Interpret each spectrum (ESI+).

{"id": "F1", "precursorMz": 748.6187, "precursorCharge": "1+", "mzs": [95.0851, 104.1085, 117.0757, 117.0929, 137.0965, 139.0562, 152.0565, 159.1204, 163.1451, 164.0070, 177.1098, 184.0720, 185.0762, 186.0762, 264.2690, 281.2823, 308.2924, 310.3085, 338.2625, 341.3003, 348.2432, 361.2732, 392.2896, 464.3085, 466.3333, 525.0518, 562.5066, 571.2579, 604.5370, 605.3678, 605.5467, 605.6320, 606.5487, 607.5588, 746.6177, 748.6253], "intensities": [2, 2, 2, 2, 2, 2, 2, 2, 2, 4, 2, 100, 11, 5, 3, 2, 2, 3, 3, 4, 2, 6, 2, 2, 2, 2, 2, 2, 2, 2, 14, 2, 18, 3, 3, 4], "ann": ["", "", "", "", "", "", "", "", "", "", "", "", "", "", "", "", "", "", "", "", "", "C23H37O3+", "", "", "", "", "", "", "", "", "C39H73O4+ loss of C3H14NO3P", "", "", "", "", "precursor"]}
Assignment: [M+H]+ of PC O-34:0, C42H86NO7P (rule-based lipid annotation). Eluted at 7.2 min.

{"id": "F2", "precursorMz": 205.0957, "precursorCharge": "1+", "mzs": [90.0508, 91.0537, 93.0597, 103.0541, 105.0705, 115.0549, 116.0545, 117.0595, 118.0651, 119.0677, 125.9533, 127.0537, 128.0503, 129.0576, 130.0653, 132.0802, 133.0829, 140.0495, 142.0637, 143.0720, 143.0984, 143.1626, 144.0455, 144.0784, 145.0681, 145.0737, 145.0825, 146.0595, 146.0911, 147.0625, 148.0679, 155.0577, 158.0825, 159.0908, 170.0575, 188.0667], "intensities": [3, 5, 3, 5, 2, 26, 6, 15, 100, 11, 2, 5, 2, 3, 19, 23, 4, 3, 32, 50, 4, 2, 2, 31, 2, 2, 5, 24, 2, 7, 3, 3, 3, 7, 12, 3], "ann": ["", "C7H7+ loss of C4H6N2O2", "", "C8H7+ loss of C3H6N2O2", "C8H9+ loss of C3H4N2O2", "C9H7+ loss of C2H6N2O2", "", "", "C8H8N+ loss of C3H5NO2", "", "", "C10H7+ loss of CH6N2O2", "", "", "C9H8N+ indolylmethyl (quinolinium)", "C9H10N+ loss of C2H3NO2", "", "C10H6N+ loss of CH7NO2", "C10H8N+ loss of CH5NO2", "C10H9N+•", "", "", "", "", "", "", "", "C9H8NO+ loss of C2H5NO", "", "", "", "", "", "C10H11N2+ tryptophan immonium", "", ""]}
Assignment: [M+H]+, C11H12N2O2, c1cccc2c(CC(N)C(=O)O)c[nH]c12, Tryptophan [level 2]. Belongs to Organoheterocyclic compounds / Indoles and derivatives. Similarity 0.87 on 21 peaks. Eluted at 1.4 min.

{"id": "F3", "precursorMz": 760.5831, "precursorCharge": "1+", "mzs": [136.1184, 159.1129, 181.1244, 184.0723, 185.0761, 185.1056, 186.0735, 201.1161, 227.1238, 233.1611, 244.0925, 313.2755, 323.3241, 337.0900, 338.2740, 339.2908, 341.2893, 359.1711, 361.3369, 367.3168, 371.0064, 373.3650, 389.1858, 439.1965, 472.1114, 479.2827, 505.1248, 510.7520, 568.8328, 577.5040, 618.5836, 620.6000, 636.7845, 636.8297, 742.3470, 760.5879], "intensities": [7, 7, 9, 100, 19, 9, 7, 8, 6, 8, 6, 16, 8, 7, 7, 7, 14, 9, 7, 7, 8, 8, 7, 7, 7, 8, 9, 6, 8, 8, 8, 7, 8, 8, 8, 9], "ann": ["", "", "", "", "", "", "", "", "", "", "C7H19NO6P+", "C22H35N+•", "", "", "", "", "", "", "", "C23H43O3+", "", "C23H49O3+", "", "", "", "", "", "", "", "", "", "", "", "", "", "precursor"]}
Assignment: PC 34:1, C42H82NO8P, [M+H]+; phosphatidylcholine by its class-specific fragments. Eluted at 5.4 min.

{"id": "F4", "precursorMz": 748.6191, "precursorCharge": "1+", "mzs": [98.9883, 125.0036, 159.0753, 168.9959, 184.0718, 185.0755, 186.0670, 203.0660, 204.1004, 265.2587, 307.1706, 309.2960, 312.2011, 341.3040, 349.9035, 356.2273, 366.1443, 404.8346, 414.1390, 437.1927, 470.7733, 471.0106, 504.3120, 517.8524, 540.3068, 564.8099, 582.1616, 605.5486, 606.5500, 622.3548, 634.6694, 640.6178, 648.2834, 707.4689, 745.3614, 748.6210], "intensities": [22, 17, 11, 12, 100, 12, 9, 14, 11, 14, 10, 12, 15, 10, 12, 11, 11, 10, 10, 37, 10, 10, 12, 12, 10, 11, 11, 30, 30, 10, 11, 15, 10, 12, 12, 10], "ann": ["", "", "", "", "", "", "", "C5H16O6P+", "C12H14NO2+", "", "", "", "", "C21H41O3+", "", "", "", "", "", "", "", "", "", "", "", "", "", "C39H73O4+ loss of C3H14NO3P", "", "", "", "", "", "", "", "precursor"]}
Assignment: [M+H]+ of PC O-34:0, C42H86NO7P (rule-based lipid annotation). Eluted at 5.4 min.

{"id": "F5", "precursorMz": 788.6135, "precursorCharge": "1+", "mzs": [80.0620, 98.9863, 120.0801, 138.0500, 142.9414, 148.0436, 149.1270, 157.1256, 183.9902, 184.0722, 185.0719, 211.1560, 211.2051, 251.1525, 264.2351, 278.1039, 283.2828, 285.1596, 313.2063, 340.2909, 352.2723, 412.9017, 437.1834, 458.2244, 458.8757, 466.0619, 469.0493, 481.3561, 497.7351, 603.5358, 605.5522, 606.5461, 607.5530, 611.8312, 624.8067, 788.6113], "intensities": [4, 4, 4, 4, 4, 6, 4, 4, 5, 100, 14, 4, 4, 4, 4, 3, 4, 4, 4, 6, 4, 4, 5, 4, 3, 4, 4, 4, 3, 4, 19, 9, 4, 4, 3, 10], "ann": ["", "", "C8H10N+", "", "", "", "", "", "", "", "", "", "C14H27O+", "", "", "", "", "C15H26O3P+", "", "", "", "", "", "", "", "", "", "", "", "", "", "C38H72NO4+ loss of C6H15O4P", "", "", "", "precursor"]}
Assignment: Level 3: PC 36:1 | C44H86NO8P | [M+H]+. Eluted at 5.2 min.

{"id": "F6", "precursorMz": 454.2913, "precursorCharge": "1+", "mzs": [95.0859, 105.0328, 109.1043, 121.0995, 124.0153, 134.0919, 135.0766, 139.1500, 141.1644, 144.1059, 155.0080, 156.0119, 188.0189, 211.1155, 215.0182, 219.2098, 233.0851, 239.2337, 244.9570, 250.1013, 253.1949, 257.2414, 271.9883, 276.2637, 282.2759, 283.2807, 297.2936, 300.1385, 305.1356, 310.2475, 311.2560, 313.2703, 314.2749, 335.2064, 359.2425, 452.2947], "intensities": [8, 10, 7, 8, 8, 8, 8, 9, 7, 7, 20, 9, 8, 8, 8, 8, 8, 8, 7, 10, 10, 18, 8, 8, 18, 12, 8, 9, 9, 8, 21, 100, 29, 8, 8, 9], "ann": ["C7H11+", "C7H5O+", "", "", "C2H7NO3P+", "", "", "", "", "", "", "", "", "", "", "C16H27+", "", "", "", "", "", "", "", "", "", "", "", "", "", "C15H37NO3P+ loss of C6H8O4", "C19H35O3+ loss of C2H10NO4P", "C19H37O3+ loss of C2H8NO4P", "", "", "", ""]}
Assignment: lysophosphatidylethanolamine; LPE 16:0; C21H44NO7P; [M+H]+. Branching and the place of the chain on the backbone are not determined. Eluted at 6.2 min.

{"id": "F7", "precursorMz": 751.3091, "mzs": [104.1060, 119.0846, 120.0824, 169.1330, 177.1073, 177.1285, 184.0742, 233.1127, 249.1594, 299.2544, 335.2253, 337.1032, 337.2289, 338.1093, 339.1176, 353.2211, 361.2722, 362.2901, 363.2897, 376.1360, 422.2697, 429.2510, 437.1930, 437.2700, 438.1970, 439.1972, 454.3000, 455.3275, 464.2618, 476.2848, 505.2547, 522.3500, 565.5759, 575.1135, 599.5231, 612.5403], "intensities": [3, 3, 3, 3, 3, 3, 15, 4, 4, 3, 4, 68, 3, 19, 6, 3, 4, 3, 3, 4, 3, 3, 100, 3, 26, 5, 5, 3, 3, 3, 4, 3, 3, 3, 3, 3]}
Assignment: Unknown. Eluted at 6.3 min.

{"id": "F8", "precursorMz": 343.2942, "precursorCharge": "1+", "mzs": [95.0860, 97.9921, 100.0771, 105.0331, 105.0675, 109.1023, 110.1064, 112.1137, 115.0790, 117.0715, 124.1284, 127.0758, 133.1018, 155.0891, 159.1155, 163.0748, 163.1089, 165.1240, 176.0612, 179.0438, 183.1741, 184.1765, 185.1273, 201.0457, 214.0402, 225.9331, 226.0466, 240.2302, 241.2336, 241.2800, 242.0409, 242.2420, 247.1114, 257.1391, 268.1631, 270.1199], "intensities": [18, 16, 5, 7, 6, 18, 6, 5, 7, 6, 8, 7, 5, 5, 8, 18, 5, 6, 5, 5, 10, 7, 7, 5, 6, 8, 6, 100, 33, 14, 7, 5, 6, 7, 8, 6], "ann": ["C7H11+", "", "", "C7H5O+", "", "", "", "", "", "", "", "C7H11O2+", "C10H13+", "", "C12H15+ loss of C7H24N2O3", "C10H11O2+ loss of C9H28N2O", "", "", "", "", "C12H23O+ loss of C7H16N2O2", "", "C9H17N2O2+ loss of C10H22O", "", "", "", "", "C15H30NO+ loss of C4H9NO2", "", "", "", "", "", "", "", ""]}
Assignment: Ion formula C19H39N2O3+; adduct and structure open. Class: Carboxylic acids and derivatives. Confidence 0.96. Eluted at 5.6 min.

{"id": "F9", "precursorMz": 483.3418, "precursorCharge": "1+", "mzs": [98.0708, 110.0729, 123.1161, 135.1136, 145.1019, 147.1236, 158.0814, 159.1211, 163.1543, 164.9145, 187.1107, 198.1131, 209.0756, 209.1323, 214.1709, 218.1604, 227.1429, 227.1780, 241.2003, 242.1645, 243.1740, 257.1070, 265.2048, 293.2459, 295.1989, 319.2362, 337.2495, 338.2542, 372.7161, 405.1186, 412.2849, 413.2859, 414.3012, 430.2963, 431.2990, 448.3085], "intensities": [10, 11, 9, 15, 8, 12, 26, 20, 13, 9, 16, 10, 9, 15, 9, 10, 9, 12, 9, 10, 13, 10, 9, 10, 17, 33, 72, 21, 9, 9, 100, 26, 9, 10, 12, 10], "ann": ["", "", "C9H15+", "", "", "", "C7H12NO3+", "", "", "", "C13H15O+", "C10H16NO3+", "C6H13N2O6+", "C16H17+", "", "", "C16H19O+", "C17H23+", "", "C17H22O+•", "C17H23O+", "", "", "C19H33O2+ loss of C7H14N2O4", "C16H27N2O3+ loss of C10H20O3", "C19H31N2O2+ loss of C7H16O4", "", "", "", "", "C26H38NO3+ loss of H9NO3", "", "", "C26H40NO4+ loss of 2 H2O + NH3", "C26H41NO4+•", ""]}
Assignment: glycocholic acid, CC(CCC(=O)NCC(=O)O)C1CCC2C3C(O)CC4CC(O)CCC4(C)C3CC(O)C12C or a close isomer (C26H43NO6, [M+NH4]+). Class: Steroids and steroid derivatives. Confidence 0.94. Eluted at 5.2 min.
Structure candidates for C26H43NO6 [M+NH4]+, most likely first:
  glycocholic acid, CC(CCC(=O)NCC(=O)O)C1CCC2C3C(O)CC4CC(O)CCC4(C)C3CC(O)C12C, p=0.44
  CC(CCC(=O)NCC(=O)O)C1CCC2C3CC(O)C4CC(O)CCC4(C)C3CC(O)C12C, p=0.11
  CC(CCC(=O)NCC(=O)O)C1CCC2C3(O)CCC4CC(O)CCC4(C)C3CC(O)C12C, p=0.10
  glycohyocholic acid, CC(CCC(=O)NCC(=O)O)C1CCC2C3C(O)C(O)C4CC(O)CCC4(C)C3CCC12C, p=0.07
  something else, p=0.28

{"id": "F10", "precursorMz": 813.6833, "precursorCharge": "1+", "mzs": [98.9863, 104.1059, 105.1062, 124.9993, 184.0280, 184.0725, 184.1143, 185.0750, 187.1150, 208.0024, 216.1420, 232.0786, 233.1519, 243.1461, 259.1190, 295.2134, 323.1453, 375.2456, 412.2804, 430.2992, 431.3052, 448.3000, 466.3130, 467.3173, 488.2983, 504.2538, 577.5181, 614.3022, 625.2194, 631.5729, 679.9922, 687.1959, 711.3391, 765.5551, 788.6126, 811.6610], "intensities": [6, 6, 6, 5, 9, 100, 5, 11, 4, 5, 4, 4, 4, 6, 5, 7, 4, 5, 5, 13, 5, 6, 9, 6, 4, 5, 4, 5, 4, 5, 4, 4, 5, 6, 5, 6], "ann": ["", "C5H14NO+", "", "C2H6O4P+", "", "", "", "", "", "", "", "", "C15H21O2+", "C8H24N2O4P+", "C11H20N2O3P+", "C13H32N2O3P+", "", "", "", "", "", "", "", "", "", "", "", "", "", "", "", "", "", "", "", ""]}
Assignment: Lipid: SM 42:2;O2 (C47H93N2O6P, [M+H]+). Only the total of carbons and double bonds is known. Eluted at 5.2 min.

{"id": "F11", "precursorMz": 772.6186, "precursorCharge": "1+", "mzs": [104.1058, 104.1200, 125.0001, 135.1135, 152.0564, 184.0717, 185.0734, 186.2023, 207.9931, 247.1423, 261.1612, 295.2268, 342.2040, 342.3143, 366.1819, 381.3465, 389.3461, 441.8161, 466.3595, 485.2848, 502.3357, 504.3038, 505.3056, 544.3358, 545.3452, 586.9142, 606.2969, 629.5807, 630.6136, 631.5709, 633.5644, 633.6056, 738.9702, 747.4075, 769.5418, 770.5870], "intensities": [3, 3, 9, 3, 3, 100, 11, 3, 3, 3, 3, 3, 3, 4, 3, 4, 3, 4, 3, 3, 3, 4, 3, 4, 3, 3, 3, 3, 3, 5, 4, 4, 3, 3, 3, 3], "ann": ["", "", "C2H6O4P+", "", "", "", "", "", "", "", "", "", "", "C24H40N+", "", "", "", "", "", "", "", "", "", "", "", "", "", "", "", "", "", "", "", "", "", ""]}
Assignment: [M+H]+ of PC O-36:2, C44H86NO7P (rule-based lipid annotation). Eluted at 6.8 min.

{"id": "F12", "precursorMz": 788.6107, "precursorCharge": "1+", "mzs": [120.0780, 129.1000, 135.0860, 153.0977, 181.0923, 184.0712, 185.0746, 185.1732, 189.1218, 201.1189, 215.1146, 217.0718, 225.0554, 236.1209, 239.1240, 250.1109, 270.1818, 280.1133, 283.2796, 300.1834, 309.1527, 310.1742, 313.1572, 331.2141, 339.7963, 341.2196, 370.2104, 375.2034, 389.1544, 423.2054, 480.0184, 487.2888, 508.9655, 556.2958, 606.2977, 709.3367], "intensities": [15, 10, 9, 7, 7, 100, 18, 10, 14, 10, 8, 8, 9, 7, 11, 9, 10, 9, 8, 7, 9, 9, 8, 8, 8, 8, 7, 8, 9, 9, 7, 8, 8, 8, 9, 9], "ann": ["", "", "", "", "", "", "", "", "", "", "", "", "C14H9O3+", "", "", "", "C11H29NO4P+", "", "", "", "", "", "", "", "", "", "", "", "", "", "", "", "", "", "", ""]}
Assignment: Level 3: PC 36:1 | C44H86NO8P | [M+H]+. Eluted at 4.9 min.

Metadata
Organism: Homo sapiens
Mass spectrometer: maXis
Dose: pH 7.5
Clinical group: cystic fibrosis
Material: cystic fibrosis sputum
Treatment: culture in medium at set pH
Title: WinCF pH Experiment Dec 2015
